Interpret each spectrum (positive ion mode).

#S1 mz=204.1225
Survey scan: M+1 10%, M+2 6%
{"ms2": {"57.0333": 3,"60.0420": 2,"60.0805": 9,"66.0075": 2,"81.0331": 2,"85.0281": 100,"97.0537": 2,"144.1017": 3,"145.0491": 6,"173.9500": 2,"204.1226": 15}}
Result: Level 2: Acetylcarnitine | C9H17NO4 | [M+H]+ | CC(=O)OC(CC(=O)[O-])C[N+](C)(C)C. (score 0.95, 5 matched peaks). RT = 6.4 min Energy setting: 35.
Fragment ions: 57.0333 C3H5O+ | 60.0805 C3H10N+ protonated trimethylamine | 85.0281 C4H5O2+ acylcarnitine marker | 144.1017 C7H14NO2+ loss of C2H4O2 | 145.0491 C6H9O4+ loss of C3H9N | 204.1226 C9H18NO4+ precursor

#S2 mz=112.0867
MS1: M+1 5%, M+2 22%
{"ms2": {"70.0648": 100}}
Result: Composition C5H10N3+; not identified further. RT = 6.3 min Energy setting: 35.
Fragment ions: 70.0648 C4H8N+ loss of CH2N2

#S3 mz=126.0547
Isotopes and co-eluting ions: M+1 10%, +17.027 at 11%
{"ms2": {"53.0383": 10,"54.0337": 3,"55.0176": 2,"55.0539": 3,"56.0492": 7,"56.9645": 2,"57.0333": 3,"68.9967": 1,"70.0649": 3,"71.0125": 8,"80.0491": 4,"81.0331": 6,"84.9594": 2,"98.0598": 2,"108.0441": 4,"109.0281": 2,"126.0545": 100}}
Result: Composition C6H8NO2+; not identified further. RT = 6.5 min Energy setting: 35.
Fragment ions: 53.0383 C4H5+ loss of C2H3NO2 | 54.0337 C3H4N+ loss of C3H4O2 | 55.0176 C3H3O+ loss of C3H5NO | 55.0539 C4H7+ loss of C2HNO2 | 56.0492 C3H6N+ loss of C3H2O2 | 57.0333 C3H5O+ loss of C3H3NO | 68.9967 C3HO2+ loss of C3H7N | 70.0649 C4H8N+ loss of C2O2 | 71.0125 C3H3O2+ loss of C3H5N | 80.0491 C5H6N+ loss of CH2O2 | 81.0331 C5H5O+ loss of CH3NO | 98.0598 C5H8NO+ loss of CO | 108.0441 C6H6NO+ loss of H2O | 109.0281 C6H5O2+ loss of NH3 | 126.0545 C6H8NO2+ precursor

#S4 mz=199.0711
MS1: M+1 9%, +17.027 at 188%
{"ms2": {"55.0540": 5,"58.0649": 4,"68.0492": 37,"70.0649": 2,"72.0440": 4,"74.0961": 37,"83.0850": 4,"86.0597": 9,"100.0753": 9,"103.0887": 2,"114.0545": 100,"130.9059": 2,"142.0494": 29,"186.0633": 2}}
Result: Composition C8H11N2O4+; not identified further. RT = 6.6 min Energy setting: 35.
Fragment ions: 55.0540 C4H7+ | 58.0649 C3H8N+ | 68.0492 C4H6N+ | 86.0597 C4H8NO+ | 100.0753 C5H10NO+ loss of C3HNO3 | 114.0545 C5H8NO2+ loss of C3H3NO2 | 142.0494 C6H8NO3+ loss of C2H3NO

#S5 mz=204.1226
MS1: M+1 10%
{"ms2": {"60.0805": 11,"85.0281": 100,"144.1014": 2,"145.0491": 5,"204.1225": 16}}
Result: Putatively Acetylcarnitine (C9H17NO4, [M+H]+): CC(=O)OC(CC(=O)[O-])C[N+](C)(C)C. Belongs to Fatty Acyls. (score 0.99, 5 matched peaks). RT = 6.4 min Energy setting: 35.
Fragment ions: 60.0805 C3H10N+ protonated trimethylamine | 85.0281 C4H5O2+ acylcarnitine marker | 144.1014 C7H14NO2+ loss of C2H4O2 | 145.0491 C6H9O4+ loss of C3H9N | 204.1225 C9H18NO4+ precursor

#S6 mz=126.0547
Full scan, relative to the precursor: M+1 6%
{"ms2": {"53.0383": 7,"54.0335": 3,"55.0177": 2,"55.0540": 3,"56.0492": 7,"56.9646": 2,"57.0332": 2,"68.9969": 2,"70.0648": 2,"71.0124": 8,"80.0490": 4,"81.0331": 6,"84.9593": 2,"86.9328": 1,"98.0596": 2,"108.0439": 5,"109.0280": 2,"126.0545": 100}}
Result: C6H8NO2+; most likely C6H7NO2 as [M+H]+. No structure assigned. RT = 6.4 min Energy setting: 35.
Fragment ions: 53.0383 C4H5+ loss of C2H3NO2 | 54.0335 C3H4N+ loss of C3H4O2 | 55.0177 C3H3O+ loss of C3H5NO | 55.0540 C4H7+ loss of C2HNO2 | 56.0492 C3H6N+ loss of C3H2O2 | 57.0332 C3H5O+ loss of C3H3NO | 68.9969 C3HO2+ loss of C3H7N | 70.0648 C4H8N+ loss of C2O2 | 71.0124 C3H3O2+ loss of C3H5N | 80.0490 C5H6N+ loss of CH2O2 | 81.0331 C5H5O+ loss of CH3NO | 98.0596 C5H8NO+ loss of CO | 108.0439 C6H6NO+ loss of H2O | 109.0280 C6H5O2+ loss of NH3 | 126.0545 C6H8NO2+ precursor
Candidates for C6H7NO2 [M+H]+, with the chance of each: 0.06 2-methyl-4H-1,4-oxazepin-5-one, CC1=CNC(=O)C=CO1 | 0.04 Cc1occc(=O)c1N (in silico) | 0.03 Cc1c(N)occc1=O (in silico) | 0.87 not listed

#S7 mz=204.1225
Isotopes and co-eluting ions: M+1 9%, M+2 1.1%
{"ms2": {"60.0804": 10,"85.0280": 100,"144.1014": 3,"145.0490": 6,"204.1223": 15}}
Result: Neutral formula C9H17NO4 ([M+H]+); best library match Acetylcarnitine, SMILES CC(=O)OC(CC(=O)[O-])C[N+](C)(C)C. Lipid shorthand: CAR 2:0. Regioisomers cannot be ruled out by MS2. (Fatty Acyls). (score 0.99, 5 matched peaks). RT = 6.3 min Energy setting: 35.
Fragment ions: 60.0804 C3H10N+ protonated trimethylamine | 85.0280 C4H5O2+ acylcarnitine marker | 144.1014 C7H14NO2+ loss of C2H4O2 | 145.0490 C6H9O4+ loss of C3H9N | 204.1223 C9H18NO4+ precursor

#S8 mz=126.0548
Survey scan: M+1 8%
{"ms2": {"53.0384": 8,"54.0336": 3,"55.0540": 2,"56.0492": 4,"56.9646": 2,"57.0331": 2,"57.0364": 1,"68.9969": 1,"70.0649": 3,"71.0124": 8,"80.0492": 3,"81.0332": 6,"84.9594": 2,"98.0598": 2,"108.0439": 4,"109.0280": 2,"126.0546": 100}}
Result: C6H8NO2+; most likely C6H7NO2 as [M+H]+. No structure assigned. RT = 6.4 min Energy setting: 35.
Fragment ions: 53.0384 C4H5+ loss of C2H3NO2 | 54.0336 C3H4N+ loss of C3H4O2 | 55.0540 C4H7+ loss of C2HNO2 | 56.0492 C3H6N+ loss of C3H2O2 | 57.0331 C3H5O+ loss of C3H3NO | 68.9969 C3HO2+ loss of C3H7N | 70.0649 C4H8N+ loss of C2O2 | 71.0124 C3H3O2+ loss of C3H5N | 80.0492 C5H6N+ loss of CH2O2 | 81.0332 C5H5O+ loss of CH3NO | 98.0598 C5H8NO+ loss of CO | 108.0439 C6H6NO+ loss of H2O | 109.0280 C6H5O2+ loss of NH3 | 126.0546 C6H8NO2+ precursor
Candidates for C6H7NO2 [M+H]+, with the chance of each: 0.06 2-methyl-4H-1,4-oxazepin-5-one, CC1=CNC(=O)C=CO1 | 0.04 Cc1occc(=O)c1N (in silico) | 0.03 Cc1c(N)occc1=O (in silico) | 0.87 not listed

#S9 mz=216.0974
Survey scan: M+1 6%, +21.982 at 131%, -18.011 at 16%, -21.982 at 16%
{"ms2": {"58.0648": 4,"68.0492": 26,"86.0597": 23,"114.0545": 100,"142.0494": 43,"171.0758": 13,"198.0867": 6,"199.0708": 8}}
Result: C8H14N3O4+; most likely C8H13N3O4 as [M+H]+. No structure assigned. Class: Carboxylic acids and derivatives. RT = 6.6 min Energy setting: 35.
Fragment ions: 68.0492 C4H6N+ | 86.0597 C4H8NO+ | 114.0545 C5H8NO2+ | 142.0494 C6H8NO3+ loss of C2H6N2O | 171.0758 C7H11N2O3+ loss of CH3NO | 198.0867 C8H12N3O3+ loss of H2O | 199.0708 C8H11N2O4+ loss of NH3
Candidates for C8H13N3O4 [M+H]+, with the chance of each: 0.12 NC(=O)CNC(=O)C1CC(O)CN1C=O (in silico) | 0.04 NC(=O)CNC(=O)CN1CC(O)CC1=O | 0.84 not listed

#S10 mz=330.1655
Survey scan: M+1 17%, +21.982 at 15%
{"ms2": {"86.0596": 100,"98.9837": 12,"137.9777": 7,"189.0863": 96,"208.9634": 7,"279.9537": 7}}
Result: C14H24N3O6+; most likely C14H23N3O6 as [M+H]+. No structure assigned. Class: Carboxylic acids and derivatives. RT = 6.3 min Energy setting: 35.
Fragment ions: 86.0596 C4H8NO+ | 189.0863 C7H13N2O4+

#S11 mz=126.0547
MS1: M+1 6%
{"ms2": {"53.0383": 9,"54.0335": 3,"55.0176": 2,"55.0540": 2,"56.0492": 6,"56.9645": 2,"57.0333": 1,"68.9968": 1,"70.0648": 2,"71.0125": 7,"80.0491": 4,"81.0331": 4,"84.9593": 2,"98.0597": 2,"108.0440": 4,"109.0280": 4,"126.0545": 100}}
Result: Composition C6H8NO2+; not identified further. May be an in-source fragment. RT = 6.4 min Energy setting: 35.
Fragment ions: 53.0383 C4H5+ loss of C2H3NO2 | 54.0335 C3H4N+ loss of C3H4O2 | 55.0176 C3H3O+ loss of C3H5NO | 55.0540 C4H7+ loss of C2HNO2 | 56.0492 C3H6N+ loss of C3H2O2 | 57.0333 C3H5O+ loss of C3H3NO | 68.9968 C3HO2+ loss of C3H7N | 70.0648 C4H8N+ loss of C2O2 | 71.0125 C3H3O2+ loss of C3H5N | 80.0491 C5H6N+ loss of CH2O2 | 81.0331 C5H5O+ loss of CH3NO | 98.0597 C5H8NO+ loss of CO | 108.0440 C6H6NO+ loss of H2O | 109.0280 C6H5O2+ loss of NH3 | 126.0545 C6H8NO2+ precursor

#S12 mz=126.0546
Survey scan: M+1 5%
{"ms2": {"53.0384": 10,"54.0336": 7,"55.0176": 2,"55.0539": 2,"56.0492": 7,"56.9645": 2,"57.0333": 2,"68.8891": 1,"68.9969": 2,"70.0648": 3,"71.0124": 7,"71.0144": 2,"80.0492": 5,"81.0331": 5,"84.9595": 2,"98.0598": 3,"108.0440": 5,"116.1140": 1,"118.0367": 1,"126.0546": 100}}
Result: Composition C6H8NO2+; not identified further. May be an in-source fragment. RT = 6.6 min Energy setting: 35.
Fragment ions: 53.0384 C4H5+ loss of C2H3NO2 | 54.0336 C3H4N+ loss of C3H4O2 | 55.0176 C3H3O+ loss of C3H5NO | 55.0539 C4H7+ loss of C2HNO2 | 56.0492 C3H6N+ loss of C3H2O2 | 57.0333 C3H5O+ loss of C3H3NO | 68.9969 C3HO2+ loss of C3H7N | 70.0648 C4H8N+ loss of C2O2 | 71.0124 C3H3O2+ loss of C3H5N | 80.0492 C5H6N+ loss of CH2O2 | 81.0331 C5H5O+ loss of CH3NO | 98.0598 C5H8NO+ loss of CO | 108.0440 C6H6NO+ loss of H2O | 126.0546 C6H8NO2+ precursor

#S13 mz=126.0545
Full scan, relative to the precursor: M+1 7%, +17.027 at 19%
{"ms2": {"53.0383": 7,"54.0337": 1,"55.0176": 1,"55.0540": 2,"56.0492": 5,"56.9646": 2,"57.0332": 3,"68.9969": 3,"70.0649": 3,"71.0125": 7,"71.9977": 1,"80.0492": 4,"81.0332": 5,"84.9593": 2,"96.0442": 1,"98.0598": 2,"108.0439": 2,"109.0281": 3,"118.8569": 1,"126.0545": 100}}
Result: Composition C6H8NO2+; not identified further. RT = 6.5 min Energy setting: 35.
Fragment ions: 53.0383 C4H5+ loss of C2H3NO2 | 54.0337 C3H4N+ loss of C3H4O2 | 55.0176 C3H3O+ loss of C3H5NO | 55.0540 C4H7+ loss of C2HNO2 | 56.0492 C3H6N+ loss of C3H2O2 | 57.0332 C3H5O+ loss of C3H3NO | 68.9969 C3HO2+ loss of C3H7N | 70.0649 C4H8N+ loss of C2O2 | 71.0125 C3H3O2+ loss of C3H5N | 80.0492 C5H6N+ loss of CH2O2 | 81.0332 C5H5O+ loss of CH3NO | 96.0442 C5H6NO+ loss of CH2O | 98.0598 C5H8NO+ loss of CO | 108.0439 C6H6NO+ loss of H2O | 109.0281 C6H5O2+ loss of NH3 | 126.0545 C6H8NO2+ precursor

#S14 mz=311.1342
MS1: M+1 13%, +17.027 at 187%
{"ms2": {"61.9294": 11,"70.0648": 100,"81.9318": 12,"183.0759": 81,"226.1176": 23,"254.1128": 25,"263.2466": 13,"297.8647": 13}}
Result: Composition C13H19N4O5+; not identified further. RT = 6.5 min Energy setting: 35.
Fragment ions: 70.0648 C4H8N+ | 183.0759 C8H11N2O3+ | 226.1176 C10H16N3O3+ loss of C3H3NO2 | 254.1128 C11H16N3O4+ loss of C2H3NO

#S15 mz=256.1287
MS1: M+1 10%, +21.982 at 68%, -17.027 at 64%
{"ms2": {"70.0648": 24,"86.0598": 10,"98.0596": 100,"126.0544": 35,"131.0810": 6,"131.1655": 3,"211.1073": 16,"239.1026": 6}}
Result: C11H18N3O4+; most likely C11H17N3O4 as [M+H]+. No structure assigned. Class: Carboxylic acids and derivatives. RT = 6.3 min Energy setting: 35.
Fragment ions: 70.0648 C4H8N+ | 86.0598 C4H8NO+ | 98.0596 C5H8NO+ | 126.0544 C6H8NO2+ | 131.0810 C5H11N2O2+ | 211.1073 C10H15N2O3+ loss of CH3NO | 239.1026 C11H15N2O4+ loss of NH3
Candidates for C11H17N3O4 [M+H]+, with the chance of each: 0.05 NC(=O)C1COCCN1C(=O)CN1CCCC1=O (in silico) | 0.05 NC(=O)C1CC(O)CN1C(=O)C1CCCN1C=O (in silico) | 0.90 not listed

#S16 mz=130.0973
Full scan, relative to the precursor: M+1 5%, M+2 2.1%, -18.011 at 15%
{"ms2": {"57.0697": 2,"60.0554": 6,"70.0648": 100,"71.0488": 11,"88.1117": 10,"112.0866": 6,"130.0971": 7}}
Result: C5H12N3O+; most likely C5H11N3O as [M+H]+. No structure assigned. RT = 6.3 min Energy setting: 35.
Fragment ions: 70.0648 C4H8N+ loss of CH4N2O | 71.0488 C4H7O+ loss of CH5N3 | 112.0866 C5H10N3+ loss of H2O | 130.0971 C5H12N3O+ precursor
Candidates for C5H11N3O [M+H]+, with the chance of each: 0.30 4-guanidinobutanal, N=C(N)NCCCC=O | 0.15 2-hydroxypyrrolidine-1-carboximidamide, N=C(N)N1CCCC1O | 0.55 not listed

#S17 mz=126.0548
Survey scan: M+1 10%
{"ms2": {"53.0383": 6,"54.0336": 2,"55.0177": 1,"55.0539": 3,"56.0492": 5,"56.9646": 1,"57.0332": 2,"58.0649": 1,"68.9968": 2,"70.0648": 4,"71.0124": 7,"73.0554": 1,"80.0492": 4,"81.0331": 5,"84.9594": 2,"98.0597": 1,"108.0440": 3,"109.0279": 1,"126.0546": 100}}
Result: Composition C6H8NO2+; not identified further. May be an in-source fragment. RT = 6.3 min Energy setting: 35.
Fragment ions: 53.0383 C4H5+ loss of C2H3NO2 | 54.0336 C3H4N+ loss of C3H4O2 | 55.0177 C3H3O+ loss of C3H5NO | 55.0539 C4H7+ loss of C2HNO2 | 56.0492 C3H6N+ loss of C3H2O2 | 57.0332 C3H5O+ loss of C3H3NO | 68.9968 C3HO2+ loss of C3H7N | 70.0648 C4H8N+ loss of C2O2 | 71.0124 C3H3O2+ loss of C3H5N | 80.0492 C5H6N+ loss of CH2O2 | 81.0331 C5H5O+ loss of CH3NO | 98.0597 C5H8NO+ loss of CO | 108.0440 C6H6NO+ loss of H2O | 109.0279 C6H5O2+ loss of NH3 | 126.0546 C6H8NO2+ precursor

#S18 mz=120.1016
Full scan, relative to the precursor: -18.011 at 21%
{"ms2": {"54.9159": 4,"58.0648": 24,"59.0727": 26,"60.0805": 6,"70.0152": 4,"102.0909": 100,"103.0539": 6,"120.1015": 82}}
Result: Composition C5H14NO2+; not identified further. RT = 6.6 min Energy setting: 35.
Fragment ions: 58.0648 C3H8N+ loss of C2H6O2 | 60.0805 C3H10N+ loss of C2H4O2 | 102.0909 C5H12NO+ loss of H2O | 120.1015 C5H14NO2+ precursor
Candidates for C5H13NO2 [M+H]+, with the chance of each: 0.47 1-hydroxy-2-(trimethylazaniumyl)ethanolate, C[N+](C)(C)CC([O-])O | 0.53 not listed

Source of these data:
Source: Homo sapiens
Instrument: Obitrap ID-X Tribrid
Sample: method: HILIC, positive ESI, metabolomics; decomposition stage: Skeletonised; clinical group: deceased body donor; material: tibial bone; time: 790 days post-mortem
Study: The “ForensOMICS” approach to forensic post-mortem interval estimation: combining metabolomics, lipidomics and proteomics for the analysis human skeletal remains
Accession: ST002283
